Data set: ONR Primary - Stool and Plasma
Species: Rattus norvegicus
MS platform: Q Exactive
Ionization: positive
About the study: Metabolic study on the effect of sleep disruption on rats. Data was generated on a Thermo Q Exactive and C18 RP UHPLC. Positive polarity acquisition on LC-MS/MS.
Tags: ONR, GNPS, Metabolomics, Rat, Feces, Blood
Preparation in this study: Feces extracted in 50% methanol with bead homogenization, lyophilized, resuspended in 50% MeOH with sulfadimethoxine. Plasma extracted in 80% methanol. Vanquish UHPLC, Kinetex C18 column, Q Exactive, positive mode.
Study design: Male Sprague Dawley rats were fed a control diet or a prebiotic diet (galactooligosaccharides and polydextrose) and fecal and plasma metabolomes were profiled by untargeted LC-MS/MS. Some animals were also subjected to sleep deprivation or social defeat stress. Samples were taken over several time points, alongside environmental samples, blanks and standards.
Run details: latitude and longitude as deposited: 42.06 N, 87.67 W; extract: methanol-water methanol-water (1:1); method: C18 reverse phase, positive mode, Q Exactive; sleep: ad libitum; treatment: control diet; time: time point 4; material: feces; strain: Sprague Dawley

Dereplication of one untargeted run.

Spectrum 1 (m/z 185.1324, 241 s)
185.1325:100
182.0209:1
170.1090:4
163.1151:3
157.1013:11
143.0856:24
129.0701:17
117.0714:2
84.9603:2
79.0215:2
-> Ion formula C14H17+; adduct and structure open.
Peaks:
  m/z 185.1325 C14H17+ precursor
  m/z 170.1090 C13H14+•
  m/z 157.1013 C12H13+
  m/z 143.0856 C11H11+
  m/z 129.0701 C10H9+

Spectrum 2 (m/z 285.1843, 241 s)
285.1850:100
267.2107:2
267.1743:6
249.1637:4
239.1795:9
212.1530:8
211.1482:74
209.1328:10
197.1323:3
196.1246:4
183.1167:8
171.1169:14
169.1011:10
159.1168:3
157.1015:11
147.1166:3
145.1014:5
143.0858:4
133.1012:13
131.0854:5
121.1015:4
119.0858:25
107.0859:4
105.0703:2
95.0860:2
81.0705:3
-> Ion formula C19H25O2+; adduct and structure open.
Peaks:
  m/z 285.1850 C19H25O2+ precursor
  m/z 267.1743 C19H23O+
  m/z 249.1637 C19H21+
  m/z 239.1795 C18H23+
  m/z 211.1482 C16H19+
  m/z 209.1328 C16H17+
  m/z 183.1167 C14H15+
  m/z 171.1169 C13H15+
  m/z 169.1011 C13H13+
  m/z 157.1015 C12H13+
  m/z 145.1014 C11H13+
  m/z 143.0858 C11H11+
  m/z 133.1012 C10H13+
  m/z 131.0854 C10H11+
  m/z 121.1015 C9H13+
  m/z 119.0858 C9H11+
  m/z 107.0859 C8H11+
  m/z 81.0705 C6H9+

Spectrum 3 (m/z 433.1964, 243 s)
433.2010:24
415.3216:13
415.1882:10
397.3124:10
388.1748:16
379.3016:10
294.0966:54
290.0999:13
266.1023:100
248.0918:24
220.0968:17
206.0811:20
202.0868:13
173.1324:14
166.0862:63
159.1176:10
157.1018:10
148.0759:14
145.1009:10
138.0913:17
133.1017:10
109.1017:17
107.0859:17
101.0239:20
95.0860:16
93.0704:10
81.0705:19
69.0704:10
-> Ion formula C22H29N2O7+; adduct and structure open.
Peaks:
  m/z 433.2010 C22H29N2O7+ precursor
  m/z 415.1882 C22H27N2O6+
  m/z 266.1023 C13H16NO5+
  m/z 248.0918 C13H14NO4+
  m/z 220.0968 C12H14NO3+
  m/z 206.0811 C11H12NO3+
  m/z 202.0868 C12H12NO2+
  m/z 173.1324 C13H17+
  m/z 166.0862 C9H12NO2+
  m/z 159.1176 C12H15+
  m/z 157.1018 C12H13+
  m/z 148.0759 C9H10NO+
  m/z 145.1009 C11H13+
  m/z 138.0913 C8H12NO+
  m/z 133.1017 C10H13+
  m/z 109.1017 C8H13+
  m/z 107.0859 C8H11+
  m/z 101.0239 C4H5O3+
  m/z 95.0860 C7H11+
  m/z 93.0704 C7H9+
  m/z 81.0705 C6H9+
  m/z 69.0704 C5H9+

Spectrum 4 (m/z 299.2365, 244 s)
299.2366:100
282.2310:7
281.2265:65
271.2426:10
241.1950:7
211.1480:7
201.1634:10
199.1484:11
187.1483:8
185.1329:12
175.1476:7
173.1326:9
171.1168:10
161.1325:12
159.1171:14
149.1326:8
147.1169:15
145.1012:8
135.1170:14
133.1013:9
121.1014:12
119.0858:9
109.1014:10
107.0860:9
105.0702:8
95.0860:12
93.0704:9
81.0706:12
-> C21H32O2, seen as [M+H-H2O]+. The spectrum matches pregnenolone, CC(=O)C1CCC2C3CC=C4CC(O)CCC4(C)C3CCC12C (MSI level 2). Belongs to Lipids and lipid-like molecules > Steroids and steroid derivatives.
Peaks:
  m/z 299.2366 C21H31O+ precursor
  m/z 281.2265 C21H29+
  m/z 241.1950 C18H25+
  m/z 211.1480 C16H19+
  m/z 201.1634 C15H21+
  m/z 199.1484 C15H19+
  m/z 187.1483 C14H19+
  m/z 185.1329 C14H17+
  m/z 175.1476 C13H19+
  m/z 173.1326 C13H17+
  m/z 171.1168 C13H15+
  m/z 161.1325 C12H17+
  m/z 159.1171 C12H15+
  m/z 149.1326 C11H17+
  m/z 147.1169 C11H15+
  m/z 145.1012 C11H13+
  m/z 135.1170 C10H15+
  m/z 133.1013 C10H13+
  m/z 121.1014 C9H13+
  m/z 119.0858 C9H11+
  m/z 109.1014 C8H13+
  m/z 107.0860 C8H11+
  m/z 105.0702 C8H9+
  m/z 95.0860 C7H11+
  m/z 93.0704 C7H9+
  m/z 81.0706 C6H9+

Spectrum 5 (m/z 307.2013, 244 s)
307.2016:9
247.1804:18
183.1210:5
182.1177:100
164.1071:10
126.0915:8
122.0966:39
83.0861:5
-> Tentative composition C17H27N2O3+.
Peaks:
  m/z 307.2016 C17H27N2O3+ precursor
  m/z 247.1804 C15H23N2O+
  m/z 182.1177 C10H16NO2+
  m/z 164.1071 C10H14NO+
  m/z 126.0915 C7H12NO+
  m/z 122.0966 C8H12N+
  m/z 83.0861 C6H11+

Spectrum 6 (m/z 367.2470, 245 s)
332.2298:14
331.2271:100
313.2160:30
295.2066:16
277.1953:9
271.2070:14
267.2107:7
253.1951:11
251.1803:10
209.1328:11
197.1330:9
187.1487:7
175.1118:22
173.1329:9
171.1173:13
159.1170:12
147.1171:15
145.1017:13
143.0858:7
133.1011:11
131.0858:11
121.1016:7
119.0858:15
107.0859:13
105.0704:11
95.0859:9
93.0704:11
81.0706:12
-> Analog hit: Ciprostene | CCCCCC(O)C=CC1C(O)CC2(C)CC(=CCCCC(=O)O)CC12 | [M+H]+ | delta +1.9793 | +O -CH2. (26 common, 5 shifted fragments) So [M+H]+ of C21H34O5. The link is tentative.
Peaks:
  m/z 331.2271 C21H31O3+
  m/z 313.2160 C21H29O2+
  m/z 295.2066 C21H27O+
  m/z 197.1330 C15H17+
  m/z 187.1487 C14H19+
  m/z 175.1118 C12H15O+
  m/z 173.1329 C13H17+
  m/z 171.1173 C13H15+
  m/z 159.1170 C12H15+
  m/z 147.1171 C11H15+
  m/z 145.1017 C11H13+
  m/z 143.0858 C11H11+
  m/z 133.1011 C10H13+
  m/z 131.0858 C10H11+
  m/z 121.1016 C9H13+
  m/z 119.0858 C9H11+
  m/z 107.0859 C8H11+
  m/z 105.0704 C8H9+
  m/z 95.0859 C7H11+
  m/z 93.0704 C7H9+
  m/z 81.0706 C6H9+

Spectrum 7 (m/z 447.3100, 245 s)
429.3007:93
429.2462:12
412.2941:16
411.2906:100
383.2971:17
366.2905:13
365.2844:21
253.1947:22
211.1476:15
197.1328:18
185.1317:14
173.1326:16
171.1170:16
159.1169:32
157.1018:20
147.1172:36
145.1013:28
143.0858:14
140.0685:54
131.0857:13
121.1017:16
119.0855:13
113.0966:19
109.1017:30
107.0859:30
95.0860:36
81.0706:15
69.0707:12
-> Ion formula C27H43O5+; adduct and structure open. Class: Steroids and steroid derivatives.
Peaks:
  m/z 429.3007 C27H41O4+
  m/z 411.2906 C27H39O3+
  m/z 365.2844 C26H37O+
  m/z 253.1947 C19H25+
  m/z 197.1328 C15H17+
  m/z 173.1326 C13H17+
  m/z 171.1170 C13H15+
  m/z 159.1169 C12H15+
  m/z 157.1018 C12H13+
  m/z 147.1172 C11H15+
  m/z 145.1013 C11H13+
  m/z 143.0858 C11H11+
  m/z 131.0857 C10H11+
  m/z 121.1017 C9H13+
  m/z 119.0855 C9H11+
  m/z 113.0966 C7H13O+
  m/z 109.1017 C8H13+
  m/z 107.0859 C8H11+
  m/z 95.0860 C7H11+
  m/z 81.0706 C6H9+
  m/z 69.0707 C5H9+

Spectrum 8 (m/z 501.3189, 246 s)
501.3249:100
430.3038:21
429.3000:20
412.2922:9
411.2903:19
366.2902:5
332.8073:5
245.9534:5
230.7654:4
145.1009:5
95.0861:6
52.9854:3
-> No confident match or formula.

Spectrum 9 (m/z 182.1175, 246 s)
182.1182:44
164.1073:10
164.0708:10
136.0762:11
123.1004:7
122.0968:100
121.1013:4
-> Likely formula C10H15NO2 ([M+H]+, ion C10H16NO2+).
Peaks:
  m/z 182.1182 C10H16NO2+ precursor
  m/z 164.1073 C10H14NO+
  m/z 136.0762 C8H10NO+
  m/z 122.0968 C8H12N+
  m/z 121.1013 C9H13+

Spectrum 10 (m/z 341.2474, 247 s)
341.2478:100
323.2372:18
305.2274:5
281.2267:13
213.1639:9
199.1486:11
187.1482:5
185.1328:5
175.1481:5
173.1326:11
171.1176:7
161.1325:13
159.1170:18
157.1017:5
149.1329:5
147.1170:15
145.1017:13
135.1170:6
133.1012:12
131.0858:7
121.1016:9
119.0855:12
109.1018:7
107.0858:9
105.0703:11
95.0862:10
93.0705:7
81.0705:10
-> Ion formula C23H33O2+; adduct and structure open. Class: Steroids and steroid derivatives.
Peaks:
  m/z 341.2478 C23H33O2+ precursor
  m/z 323.2372 C23H31O+
  m/z 305.2274 C23H29+
  m/z 281.2267 C21H29+
  m/z 213.1639 C16H21+
  m/z 199.1486 C15H19+
  m/z 187.1482 C14H19+
  m/z 185.1328 C14H17+
  m/z 175.1481 C13H19+
  m/z 173.1326 C13H17+
  m/z 171.1176 C13H15+
  m/z 161.1325 C12H17+
  m/z 159.1170 C12H15+
  m/z 157.1017 C12H13+
  m/z 149.1329 C11H17+
  m/z 147.1170 C11H15+
  m/z 145.1017 C11H13+
  m/z 135.1170 C10H15+
  m/z 133.1012 C10H13+
  m/z 131.0858 C10H11+
  m/z 121.1016 C9H13+
  m/z 119.0855 C9H11+
  m/z 109.1018 C8H13+
  m/z 107.0858 C8H11+
  m/z 105.0703 C8H9+
  m/z 95.0862 C7H11+
  m/z 93.0705 C7H9+
  m/z 81.0705 C6H9+

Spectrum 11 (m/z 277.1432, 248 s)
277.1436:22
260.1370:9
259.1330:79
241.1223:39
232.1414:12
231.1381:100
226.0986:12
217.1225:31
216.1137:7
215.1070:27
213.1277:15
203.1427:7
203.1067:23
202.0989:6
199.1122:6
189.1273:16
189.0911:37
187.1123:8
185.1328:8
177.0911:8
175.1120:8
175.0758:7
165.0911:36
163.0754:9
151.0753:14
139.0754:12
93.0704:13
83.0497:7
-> Likely formula C16H20O4 ([M+H]+, ion C16H21O4+).
Chance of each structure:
  CC1=C(C)C(=O)C(CCC2(C)CCC(=O)O2)=C(C)C1=O as [M+H]+: 21%
  CC(=CCC1=C(C)C(=O)C(C)=C(C)C1=O)CCC(=O)O as [M+H]+: 16%
  Tocopheronic acid, CC1=C(C)C(=O)C(CCC(C)(O)CCC(=O)O)=C(C)C1=O as [M+H-H2O]+: 7%
  not listed: 56%
Peaks:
  m/z 277.1436 C16H21O4+ precursor
  m/z 259.1330 C16H19O3+
  m/z 241.1223 C16H17O2+
  m/z 231.1381 C15H19O2+
  m/z 226.0986 C15H14O2+•
  m/z 217.1225 C14H17O2+
  m/z 215.1070 C14H15O2+
  m/z 213.1277 C15H17O+
  m/z 203.1427 C14H19O+
  m/z 203.1067 C13H15O2+
  m/z 199.1122 C14H15O+
  m/z 189.1273 C13H17O+
  m/z 189.0911 C12H13O2+
  m/z 187.1123 C13H15O+
  m/z 185.1328 C14H17+
  m/z 177.0911 C11H13O2+
  m/z 175.1120 C12H15O+
  m/z 175.0758 C11H11O2+
  m/z 165.0911 C10H13O2+
  m/z 163.0754 C10H11O2+
  m/z 151.0753 C9H11O2+
  m/z 139.0754 C8H11O2+
  m/z 93.0704 C7H9+
  m/z 83.0497 C5H7O+

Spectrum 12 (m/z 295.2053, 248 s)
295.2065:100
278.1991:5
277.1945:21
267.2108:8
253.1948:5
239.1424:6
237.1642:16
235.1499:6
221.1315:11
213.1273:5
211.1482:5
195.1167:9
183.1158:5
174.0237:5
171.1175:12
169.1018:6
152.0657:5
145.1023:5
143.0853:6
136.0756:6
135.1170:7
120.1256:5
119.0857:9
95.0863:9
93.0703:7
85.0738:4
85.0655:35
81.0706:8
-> Ion formula C21H27O+; adduct and structure open.
Chance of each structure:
  CC(=O)C1CCC2C3=CC=C4CC(O)CCC4(C)C3=CCC12C as [M+H-H2O]+: 21%
  CC(=O)C1CCC2C3CCc4cc(C)ccc4C3=CCC12C as [M+H]+: 9%
  CC(=O)C1CCC2=C3C=CC4=CC=CCC4(C)C3CCC21C as [M+H]+ (in silico): 3%
  not listed: 67%
Peaks:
  m/z 295.2065 C21H27O+ precursor
  m/z 267.2108 C20H27+
  m/z 253.1948 C19H25+
  m/z 237.1642 C18H21+
  m/z 213.1273 C15H17O+
  m/z 211.1482 C16H19+
  m/z 195.1167 C15H15+
  m/z 171.1175 C13H15+
  m/z 169.1018 C13H13+
  m/z 145.1023 C11H13+
  m/z 143.0853 C11H11+
  m/z 135.1170 C10H15+
  m/z 119.0857 C9H11+
  m/z 95.0863 C7H11+
  m/z 93.0703 C7H9+
  m/z 85.0655 C5H9O+
  m/z 81.0706 C6H9+

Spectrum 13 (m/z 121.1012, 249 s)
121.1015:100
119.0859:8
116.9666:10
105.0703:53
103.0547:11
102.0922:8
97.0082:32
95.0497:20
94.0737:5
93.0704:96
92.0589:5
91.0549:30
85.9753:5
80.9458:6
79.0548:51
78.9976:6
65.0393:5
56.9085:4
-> Ion formula C9H13+; adduct and structure open. Class: Benzene and substituted derivatives.
Peaks:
  m/z 121.1015 C9H13+ precursor
  m/z 105.0703 C8H9+
  m/z 93.0704 C7H9+
  m/z 91.0549 C7H7+
  m/z 79.0548 C6H7+
  m/z 65.0393 C5H5+

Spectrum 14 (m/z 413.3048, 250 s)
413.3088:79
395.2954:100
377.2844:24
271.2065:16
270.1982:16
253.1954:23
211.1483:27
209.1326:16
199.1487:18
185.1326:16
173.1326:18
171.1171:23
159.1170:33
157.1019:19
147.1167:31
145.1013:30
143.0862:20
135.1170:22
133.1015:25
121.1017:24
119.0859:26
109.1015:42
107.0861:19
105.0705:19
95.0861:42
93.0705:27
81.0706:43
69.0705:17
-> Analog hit: 9-acetyl-17-hydroxy-10,14-dimethyl-20-oxahexacyclo[11.9.0.0<2,10>.0<4,9>.0<14, 19>.0<19,21>]docosane | CC(=O)C12CCCCC1CC1C3CC4OC45CC(O)CCC5(C)C3CCC12C | [M+H-H2O]+ | delta +44.0262 | +C2H4O. 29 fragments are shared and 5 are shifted. Ion formula C27H41O3+. Treat the relationship as a lead only.
Peaks:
  m/z 413.3088 C27H41O3+ precursor
  m/z 395.2954 C27H39O2+
  m/z 377.2844 C27H37O+
  m/z 271.2065 C19H27O+
  m/z 211.1483 C16H19+
  m/z 199.1487 C15H19+
  m/z 185.1326 C14H17+
  m/z 173.1326 C13H17+
  m/z 171.1171 C13H15+
  m/z 159.1170 C12H15+
  m/z 157.1019 C12H13+
  m/z 147.1167 C11H15+
  m/z 145.1013 C11H13+
  m/z 143.0862 C11H11+
  m/z 135.1170 C10H15+
  m/z 133.1015 C10H13+
  m/z 121.1017 C9H13+
  m/z 119.0859 C9H11+
  m/z 109.1015 C8H13+
  m/z 107.0861 C8H11+
  m/z 105.0705 C8H9+
  m/z 95.0861 C7H11+
  m/z 93.0705 C7H9+
  m/z 81.0706 C6H9+

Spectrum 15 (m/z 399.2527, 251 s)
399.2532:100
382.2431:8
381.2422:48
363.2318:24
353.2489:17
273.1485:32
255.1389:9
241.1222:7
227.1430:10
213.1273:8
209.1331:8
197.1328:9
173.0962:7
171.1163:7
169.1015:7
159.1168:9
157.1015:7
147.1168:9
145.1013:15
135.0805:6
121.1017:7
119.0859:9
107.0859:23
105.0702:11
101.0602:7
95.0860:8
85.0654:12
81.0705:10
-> Ion formula C25H35O4+; adduct and structure open. Class: Prenol lipids.
Peaks:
  m/z 399.2532 C25H35O4+ precursor
  m/z 381.2422 C25H33O3+
  m/z 363.2318 C25H31O2+
  m/z 353.2489 C24H33O2+
  m/z 273.1485 C17H21O3+
  m/z 255.1389 C17H19O2+
  m/z 241.1222 C16H17O2+
  m/z 227.1430 C16H19O+
  m/z 213.1273 C15H17O+
  m/z 209.1331 C16H17+
  m/z 197.1328 C15H17+
  m/z 173.0962 C12H13O+
  m/z 171.1163 C13H15+
  m/z 169.1015 C13H13+
  m/z 159.1168 C12H15+
  m/z 157.1015 C12H13+
  m/z 147.1168 C11H15+
  m/z 145.1013 C11H13+
  m/z 135.0805 C9H11O+
  m/z 121.1017 C9H13+
  m/z 119.0859 C9H11+
  m/z 107.0859 C8H11+
  m/z 105.0702 C8H9+
  m/z 101.0602 C5H9O2+
  m/z 95.0860 C7H11+
  m/z 85.0654 C5H9O+
  m/z 81.0705 C6H9+

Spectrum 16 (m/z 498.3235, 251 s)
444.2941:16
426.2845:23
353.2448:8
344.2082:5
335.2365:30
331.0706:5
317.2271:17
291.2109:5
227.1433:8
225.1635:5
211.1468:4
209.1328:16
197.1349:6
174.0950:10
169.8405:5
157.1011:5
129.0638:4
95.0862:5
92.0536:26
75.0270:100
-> Likely formula C27H47NO5S ([M+H]+, ion C27H48NO5S+). Class: Steroids and steroid derivatives.
Chance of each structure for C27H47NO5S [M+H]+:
  CSCCNC(=O)CCC(C)C1CCC2C3C(O)C(O)C4CC(O)CCC4(C)C3CC(O)C12C (in silico): 14%
  CSCCNC(=O)CCC(C)C1CCC2C3C(O)CC4(O)CC(O)CCC4(C)C3CC(O)C12C (in silico): 3%
  not listed: 83%
Peaks:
  m/z 444.2941 C27H42NO2S+
  m/z 426.2845 C27H40NOS+
  m/z 335.2365 C24H31O+
  m/z 317.2271 C24H29+
  m/z 227.1433 C16H19O+
  m/z 225.1635 C17H21+
  m/z 209.1328 C16H17+
  m/z 174.0950 C8H16NOS+
  m/z 157.1011 C12H13+
  m/z 95.0862 C7H11+
  m/z 92.0536 C3H10NS+
  m/z 75.0270 C3H7S+

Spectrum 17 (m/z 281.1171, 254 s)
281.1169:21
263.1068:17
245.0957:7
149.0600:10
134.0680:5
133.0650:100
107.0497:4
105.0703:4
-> Ion formula C18H17O3+; adduct and structure open. Class: Furanoid lignans.
Chance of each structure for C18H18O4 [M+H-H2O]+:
  Enterolactone, O=C1OCC(Cc2cccc(O)c2)C1Cc1cccc(O)c1: 30%
  not listed: 70%
Peaks:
  m/z 281.1169 C18H17O3+ precursor
  m/z 263.1068 C18H15O2+
  m/z 245.0957 C18H13O+
  m/z 149.0600 C9H9O2+
  m/z 133.0650 C9H9O+
  m/z 107.0497 C7H7O+

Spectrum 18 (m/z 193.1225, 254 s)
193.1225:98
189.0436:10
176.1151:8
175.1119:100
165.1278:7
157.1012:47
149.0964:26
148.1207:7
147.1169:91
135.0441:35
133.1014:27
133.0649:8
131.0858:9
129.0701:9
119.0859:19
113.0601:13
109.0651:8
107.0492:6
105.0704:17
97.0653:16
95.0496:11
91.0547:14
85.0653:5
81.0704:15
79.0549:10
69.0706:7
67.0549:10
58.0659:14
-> Ion formula C12H17O2+; adduct and structure open.
Peaks:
  m/z 193.1225 C12H17O2+ precursor
  m/z 175.1119 C12H15O+
  m/z 165.1278 C11H17O+
  m/z 157.1012 C12H13+
  m/z 149.0964 C10H13O+
  m/z 147.1169 C11H15+
  m/z 135.0441 C8H7O2+
  m/z 133.1014 C10H13+
  m/z 133.0649 C9H9O+
  m/z 131.0858 C10H11+
  m/z 129.0701 C10H9+
  m/z 119.0859 C9H11+
  m/z 113.0601 C6H9O2+
  m/z 109.0651 C7H9O+
  m/z 107.0492 C7H7O+
  m/z 105.0704 C8H9+
  m/z 97.0653 C6H9O+
  m/z 95.0496 C6H7O+
  m/z 91.0547 C7H7+
  m/z 85.0653 C5H9O+
  m/z 81.0704 C6H9+
  m/z 79.0549 C6H7+
  m/z 69.0706 C5H9+
  m/z 67.0549 C5H7+

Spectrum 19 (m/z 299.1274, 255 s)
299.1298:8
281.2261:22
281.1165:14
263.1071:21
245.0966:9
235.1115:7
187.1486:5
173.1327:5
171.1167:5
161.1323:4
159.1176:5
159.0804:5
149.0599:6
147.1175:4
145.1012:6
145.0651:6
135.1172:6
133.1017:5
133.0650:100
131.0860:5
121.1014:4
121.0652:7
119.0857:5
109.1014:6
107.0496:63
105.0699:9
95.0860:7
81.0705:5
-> Formula C18H18O4, ion [M+H]+. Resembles Enterolactone (O=C1OCC(Cc2cccc(O)c2)C1Cc1cccc(O)c1) but not peak for peak; possibly an isomer. (Lignans, neolignans and related compounds / Furanoid lignans).
Peaks:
  m/z 299.1298 C18H19O4+ precursor
  m/z 263.1071 C18H15O2+
  m/z 245.0966 C18H13O+
  m/z 235.1115 C17H15O+
  m/z 159.0804 C11H11O+
  m/z 149.0599 C9H9O2+
  m/z 145.0651 C10H9O+
  m/z 133.0650 C9H9O+
  m/z 121.0652 C8H9O+
  m/z 107.0496 C7H7O+
  m/z 105.0699 C8H9+

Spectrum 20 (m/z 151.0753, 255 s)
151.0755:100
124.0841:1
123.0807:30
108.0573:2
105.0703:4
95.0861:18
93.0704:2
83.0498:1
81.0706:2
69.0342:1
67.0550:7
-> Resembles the [M+H]+ spectrum of 4-Methylcatechol (Cc1ccc(O)c(O)c1, m/z 125.0597); the precursor differs by +C2H2. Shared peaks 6, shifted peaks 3. Ion C9H11O2+, neutral C9H10O2. Most simply C2H2 more (two carbons and a double bond), position undetermined. The link is tentative.
Peaks:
  m/z 151.0755 C9H11O2+ precursor
  m/z 123.0807 C8H11O+
  m/z 105.0703 C8H9+
  m/z 95.0861 C7H11+
  m/z 93.0704 C7H9+
  m/z 83.0498 C5H7O+
  m/z 81.0706 C6H9+
  m/z 69.0342 C4H5O+
  m/z 67.0550 C5H7+

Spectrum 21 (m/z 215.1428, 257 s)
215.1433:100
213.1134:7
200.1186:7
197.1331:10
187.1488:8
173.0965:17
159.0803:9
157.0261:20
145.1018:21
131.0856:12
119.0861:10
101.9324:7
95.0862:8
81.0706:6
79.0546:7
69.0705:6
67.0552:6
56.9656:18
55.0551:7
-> Ion formula C15H19O+; adduct and structure open.
Chance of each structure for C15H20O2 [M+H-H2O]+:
  C=C1C(=O)OC2CC3(C)CCCC(=C)C3CC12: 20%
  Swartzianin D, CC1(C)C=C2C(=CC(=O)C2(C)O)C2(C)CC2C1: 3%
  not listed: 77%
Peaks:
  m/z 215.1433 C15H19O+ precursor
  m/z 197.1331 C15H17+
  m/z 187.1488 C14H19+
  m/z 173.0965 C12H13O+
  m/z 159.0803 C11H11O+
  m/z 145.1018 C11H13+
  m/z 131.0856 C10H11+
  m/z 119.0861 C9H11+
  m/z 95.0862 C7H11+
  m/z 81.0706 C6H9+
  m/z 79.0546 C6H7+
  m/z 69.0705 C5H9+
  m/z 67.0552 C5H7+
  m/z 55.0551 C4H7+

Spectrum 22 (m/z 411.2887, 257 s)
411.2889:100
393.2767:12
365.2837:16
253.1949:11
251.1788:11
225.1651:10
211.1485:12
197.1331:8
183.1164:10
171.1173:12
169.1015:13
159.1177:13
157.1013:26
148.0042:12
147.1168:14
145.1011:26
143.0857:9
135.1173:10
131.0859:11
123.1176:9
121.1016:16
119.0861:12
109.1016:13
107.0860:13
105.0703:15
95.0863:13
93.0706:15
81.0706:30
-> Ion formula C27H39O3+; adduct and structure open. Class: Steroids and steroid derivatives.
Peaks:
  m/z 411.2889 C27H39O3+ precursor
  m/z 365.2837 C26H37O+
  m/z 253.1949 C19H25+
  m/z 225.1651 C17H21+
  m/z 211.1485 C16H19+
  m/z 197.1331 C15H17+
  m/z 183.1164 C14H15+
  m/z 171.1173 C13H15+
  m/z 169.1015 C13H13+
  m/z 159.1177 C12H15+
  m/z 157.1013 C12H13+
  m/z 147.1168 C11H15+
  m/z 145.1011 C11H13+
  m/z 143.0857 C11H11+
  m/z 135.1173 C10H15+
  m/z 131.0859 C10H11+
  m/z 123.1176 C9H15+
  m/z 121.1016 C9H13+
  m/z 119.0861 C9H11+
  m/z 109.1016 C8H13+
  m/z 107.0860 C8H11+
  m/z 105.0703 C8H9+
  m/z 95.0863 C7H11+
  m/z 93.0706 C7H9+
  m/z 81.0706 C6H9+
